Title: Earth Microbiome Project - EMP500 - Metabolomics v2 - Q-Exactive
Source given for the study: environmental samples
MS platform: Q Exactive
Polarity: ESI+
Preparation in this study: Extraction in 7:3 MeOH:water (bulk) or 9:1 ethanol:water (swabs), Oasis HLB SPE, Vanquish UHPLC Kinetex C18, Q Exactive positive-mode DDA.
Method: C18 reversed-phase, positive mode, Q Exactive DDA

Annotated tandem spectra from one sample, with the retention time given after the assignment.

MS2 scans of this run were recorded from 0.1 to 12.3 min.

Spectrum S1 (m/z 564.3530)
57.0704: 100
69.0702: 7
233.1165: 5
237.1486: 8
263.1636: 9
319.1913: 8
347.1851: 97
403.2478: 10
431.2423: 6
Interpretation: Composition C31H50NO8+; not identified further. Confidence 0.95. Observed at 8.2 min.
Peak formulas, by exact mass: m/z 431.2423 C25H35O6+ loss of C6H15NO2 | m/z 403.2478 C24H35O5+ loss of C7H15NO3 | m/z 347.1851 C20H27O5+ | m/z 319.1913 C19H27O4+ | m/z 263.1636 C16H23O3+ | m/z 237.1486 C14H21O3+ | m/z 233.1165 C14H17O3+ | m/z 69.0702 C5H9+ | m/z 57.0704 C4H9+

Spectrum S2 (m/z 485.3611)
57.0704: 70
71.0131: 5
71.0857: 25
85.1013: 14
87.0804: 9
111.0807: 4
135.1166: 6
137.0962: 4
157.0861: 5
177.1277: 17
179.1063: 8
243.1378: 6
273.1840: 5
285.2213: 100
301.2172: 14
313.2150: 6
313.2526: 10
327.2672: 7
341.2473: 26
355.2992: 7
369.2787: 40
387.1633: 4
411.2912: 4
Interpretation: Composition C31H49O4+; not identified further. Confidence 0.93. Observed at 8.7 min.
Peak formulas, by exact mass: m/z 369.2787 C25H37O2+ loss of C6H12O2 | m/z 355.2992 C25H39O+ loss of C6H10O3 | m/z 341.2473 C23H33O2+ loss of C8H16O2 | m/z 313.2526 C22H33O+ loss of C9H16O3 | m/z 301.2172 C20H29O2+ loss of C11H20O2 | m/z 285.2213 C20H29O+ | m/z 273.1840 C18H25O2+ | m/z 243.1378 C16H19O2+ | m/z 179.1063 C11H15O2+ | m/z 177.1277 C12H17O+ | m/z 157.0861 C8H13O3+ | m/z 137.0962 C9H13O+ | m/z 135.1166 C10H15+ | m/z 111.0807 C7H11O+ | m/z 87.0804 C5H11O+ | m/z 85.1013 C6H13+ | m/z 71.0857 C5H11+ | m/z 71.0131 C3H3O2+ | m/z 57.0704 C4H9+

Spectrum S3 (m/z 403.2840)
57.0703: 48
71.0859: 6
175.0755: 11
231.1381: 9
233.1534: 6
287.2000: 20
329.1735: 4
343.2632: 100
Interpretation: Tentative composition C25H39O4+. Confidence 0.80. Observed at 8.3 min.
Peak formulas, by exact mass: m/z 343.2632 C23H35O2+ loss of C2H4O2 | m/z 287.2000 C19H27O2+ loss of C6H12O2 | m/z 233.1534 C15H21O2+ loss of C10H18O2 | m/z 231.1381 C15H19O2+ loss of C10H20O2 | m/z 175.0755 C11H11O2+ | m/z 71.0859 C5H11+ | m/z 57.0703 C4H9+

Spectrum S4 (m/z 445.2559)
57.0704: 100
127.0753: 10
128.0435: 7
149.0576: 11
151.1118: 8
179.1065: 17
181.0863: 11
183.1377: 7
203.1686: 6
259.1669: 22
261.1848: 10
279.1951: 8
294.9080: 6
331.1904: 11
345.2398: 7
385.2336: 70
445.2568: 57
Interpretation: C24H38NaO6+; most likely C24H38O6 as [M+Na]+. No structure assigned. Confidence 0.98. Observed at 8.3 min.
Peak formulas, by exact mass: m/z 445.2568 C24H38NaO6+ (precursor) | m/z 345.2398 C20H34NaO3+ loss of C4H4O3 | m/z 331.1904 C20H27O4+ loss of C4H11NaO2 | m/z 279.1951 C17H27O3+ loss of C7H11NaO3 | m/z 261.1848 C17H25O2+ loss of C7H13NaO4 | m/z 259.1669 C15H24NaO2+ loss of C9H14O4 | m/z 183.1377 C11H19O2+ | m/z 181.0863 C10H13O3+ | m/z 179.1065 C11H15O2+ | m/z 151.1118 C10H15O+ | m/z 149.0576 C7H10NaO2+ | m/z 127.0753 C7H11O2+ | m/z 57.0704 C4H9+

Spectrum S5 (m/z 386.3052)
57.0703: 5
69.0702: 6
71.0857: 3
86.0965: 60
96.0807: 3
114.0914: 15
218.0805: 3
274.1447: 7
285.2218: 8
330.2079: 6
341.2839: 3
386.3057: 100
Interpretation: Composition C25H40NO2+; not identified further. Confidence 0.98. Observed at 7.9 min.
Peak formulas, by exact mass: m/z 386.3057 C25H40NO2+ (precursor) | m/z 341.2839 C24H37O+ loss of CH3NO | m/z 285.2218 C20H29O+ loss of C5H11NO | m/z 114.0914 C6H12NO+ | m/z 96.0807 C6H10N+ | m/z 86.0965 C5H12N+ | m/z 71.0857 C5H11+ | m/z 69.0702 C5H9+ | m/z 57.0703 C4H9+

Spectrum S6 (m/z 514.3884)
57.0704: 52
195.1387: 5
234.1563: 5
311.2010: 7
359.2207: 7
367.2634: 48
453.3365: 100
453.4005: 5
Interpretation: Composition C32H52NO4+; not identified further. Confidence 0.93. Observed at 8.5 min.
Peak formulas, by exact mass: m/z 453.3365 C30H45O3+ loss of C2H7NO | m/z 367.2634 C25H35O2+ loss of C7H17NO2 | m/z 359.2207 C22H31O4+ loss of C10H21N | m/z 311.2010 C21H27O2+ | m/z 195.1387 C12H19O2+ | m/z 57.0704 C4H9+

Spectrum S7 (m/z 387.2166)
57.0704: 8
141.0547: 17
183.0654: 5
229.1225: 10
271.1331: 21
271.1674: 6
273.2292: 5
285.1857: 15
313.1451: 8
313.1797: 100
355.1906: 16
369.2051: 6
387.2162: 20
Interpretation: Composition C23H31O5+; not identified further. Confidence 1.00. Observed at 9.3 min.
Peak formulas, by exact mass: m/z 387.2162 C23H31O5+ (precursor) | m/z 369.2051 C23H29O4+ loss of H2O | m/z 355.1906 C22H27O4+ loss of CH4O | m/z 313.1797 C20H25O3+ loss of C3H6O2 | m/z 285.1857 C19H25O2+ loss of C4H6O3 | m/z 271.1331 C17H19O3+ loss of C6H12O2 | m/z 229.1225 C15H17O2+ loss of C8H14O3 | m/z 183.0654 C9H11O4+ | m/z 141.0547 C7H9O3+ | m/z 57.0704 C4H9+

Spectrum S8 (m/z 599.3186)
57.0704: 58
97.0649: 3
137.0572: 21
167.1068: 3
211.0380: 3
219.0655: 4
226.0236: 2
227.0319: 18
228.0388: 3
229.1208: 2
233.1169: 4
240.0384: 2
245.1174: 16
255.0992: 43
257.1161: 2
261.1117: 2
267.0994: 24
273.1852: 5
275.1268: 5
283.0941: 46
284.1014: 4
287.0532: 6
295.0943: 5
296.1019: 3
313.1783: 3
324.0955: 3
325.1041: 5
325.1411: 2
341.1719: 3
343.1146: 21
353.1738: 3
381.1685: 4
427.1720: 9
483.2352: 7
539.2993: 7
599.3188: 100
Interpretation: C32H48NaO9+; most likely C32H48O9 as [M+Na]+. No structure assigned. Confidence 0.96. Observed at 7.4 min.
Peak formulas, by exact mass: m/z 599.3188 C32H48NaO9+ (precursor) | m/z 483.2352 C26H36NaO7+ loss of C6H12O2 | m/z 427.1720 C22H28NaO7+ loss of C10H20O2 | m/z 353.1738 C22H25O4+ | m/z 343.1146 C17H20NaO6+ | m/z 341.1719 C19H26NaO4+ | m/z 325.1411 C18H22NaO4+ | m/z 325.1041 C17H18NaO5+ | m/z 313.1783 C18H26NaO3+ | m/z 295.0943 C16H16NaO4+ | m/z 287.0532 C13H12NaO6+ | m/z 283.0941 C15H16NaO4+ | m/z 275.1268 C16H19O4+ | m/z 273.1852 C18H25O2+ | m/z 267.0994 C15H16NaO3+ | m/z 261.1117 C15H17O4+ | m/z 255.0992 C14H16NaO3+ | m/z 245.1174 C15H17O3+ | m/z 233.1169 C14H17O3+ | m/z 229.1208 C13H18NaO2+ | m/z 227.0319 C11H8NaO4+ | m/z 219.0655 C12H11O4+ | m/z 211.0380 C13H7O3+ | m/z 167.1068 C10H15O2+ | m/z 137.0572 C6H10NaO2+ | m/z 97.0649 C6H9O+ | m/z 57.0704 C4H9+

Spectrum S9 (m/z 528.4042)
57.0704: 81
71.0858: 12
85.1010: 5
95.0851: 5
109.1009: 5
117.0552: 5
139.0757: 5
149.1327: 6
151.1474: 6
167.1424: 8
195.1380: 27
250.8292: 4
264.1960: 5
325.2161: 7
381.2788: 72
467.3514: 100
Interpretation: Formula only (level 4): ion C33H54NO4+; adduct uncertain. Observed at 8.8 min.
Peak formulas, by exact mass: m/z 467.3514 C31H47O3+ loss of C2H7NO | m/z 381.2788 C26H37O2+ loss of C7H17NO2 | m/z 325.2161 C22H29O2+ | m/z 264.1960 C16H26NO2+ | m/z 195.1380 C12H19O2+ | m/z 167.1424 C11H19O+ | m/z 151.1474 C11H19+ | m/z 149.1327 C11H17+ | m/z 139.0757 C8H11O2+ | m/z 117.0552 C5H9O3+ | m/z 109.1009 C8H13+ | m/z 95.0851 C7H11+ | m/z 85.1010 C6H13+ | m/z 71.0858 C5H11+ | m/z 57.0704 C4H9+

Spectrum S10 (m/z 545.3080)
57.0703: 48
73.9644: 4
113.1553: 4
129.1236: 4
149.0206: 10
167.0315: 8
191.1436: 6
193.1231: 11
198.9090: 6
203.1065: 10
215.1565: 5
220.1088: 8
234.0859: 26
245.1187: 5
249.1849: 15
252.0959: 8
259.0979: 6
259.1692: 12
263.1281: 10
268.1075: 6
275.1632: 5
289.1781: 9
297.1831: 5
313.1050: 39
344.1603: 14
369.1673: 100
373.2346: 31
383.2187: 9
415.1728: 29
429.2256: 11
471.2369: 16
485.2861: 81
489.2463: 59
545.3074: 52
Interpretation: C29H46NaO8+; most likely C29H46O8 as [M+Na]+. No structure assigned. Confidence 0.95. Observed at 7.9 min.
Peak formulas, by exact mass: m/z 545.3074 C29H46NaO8+ (precursor) | m/z 489.2463 C25H38NaO8+ loss of C4H8 | m/z 485.2861 C27H42NaO6+ loss of C2H4O2 | m/z 429.2256 C23H34NaO6+ loss of C6H12O2 | m/z 415.1728 C21H28NaO7+ loss of C8H18O | m/z 383.2187 C22H32NaO4+ loss of C7H14O4 | m/z 373.2346 C21H34NaO4+ loss of C8H12O4 | m/z 369.1673 C20H26NaO5+ loss of C9H20O3 | m/z 344.1603 C18H25NaO5+• | m/z 313.1050 C16H18NaO5+ | m/z 297.1831 C18H26NaO2+ | m/z 289.1781 C16H26NaO3+ | m/z 275.1632 C17H23O3+ | m/z 263.1281 C15H19O4+ | m/z 259.1692 C17H23O2+ | m/z 249.1849 C16H25O2+ | m/z 234.0859 C11H15NaO4+• | m/z 203.1065 C13H15O2+ | m/z 193.1231 C12H17O2+ | m/z 191.1436 C13H19O+ | m/z 167.0315 C6H8NaO4+ | m/z 149.0206 C6H6NaO3+ | m/z 57.0703 C4H9+

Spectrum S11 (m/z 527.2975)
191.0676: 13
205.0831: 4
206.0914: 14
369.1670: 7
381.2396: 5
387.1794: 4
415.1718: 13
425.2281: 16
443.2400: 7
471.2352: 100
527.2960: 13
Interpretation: C29H44NaO7+; most likely C29H44O7 as [M+Na]+. No structure assigned. Confidence 0.91. Observed at 7.9 min.
Peak formulas, by exact mass: m/z 527.2960 C29H44NaO7+ (precursor) | m/z 471.2352 C25H36NaO7+ loss of C4H8 | m/z 443.2400 C24H36NaO6+ loss of C5H8O | m/z 415.1718 C21H28NaO7+ loss of C8H16 | m/z 387.1794 C22H27O6+ loss of C7H17NaO | m/z 381.2396 C23H34NaO3+ loss of C6H10O4 | m/z 369.1670 C20H26NaO5+ loss of C9H18O2 | m/z 205.0831 C10H14NaO3+ | m/z 191.0676 C9H12NaO3+

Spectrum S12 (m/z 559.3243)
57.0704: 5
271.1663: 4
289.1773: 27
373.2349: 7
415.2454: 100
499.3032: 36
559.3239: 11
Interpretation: C30H48NaO8+; most likely C30H48O8 as [M+Na]+. No structure assigned. Confidence 0.98. Observed at 8.0 min.
Peak formulas, by exact mass: m/z 559.3239 C30H48NaO8+ (precursor) | m/z 499.3032 C28H44NaO6+ loss of C2H4O2 | m/z 415.2454 C23H36NaO5+ loss of C7H12O3 | m/z 373.2349 C21H34NaO4+ loss of C9H14O4 | m/z 289.1773 C16H26NaO3+ | m/z 271.1663 C16H24NaO2+ | m/z 57.0704 C4H9+
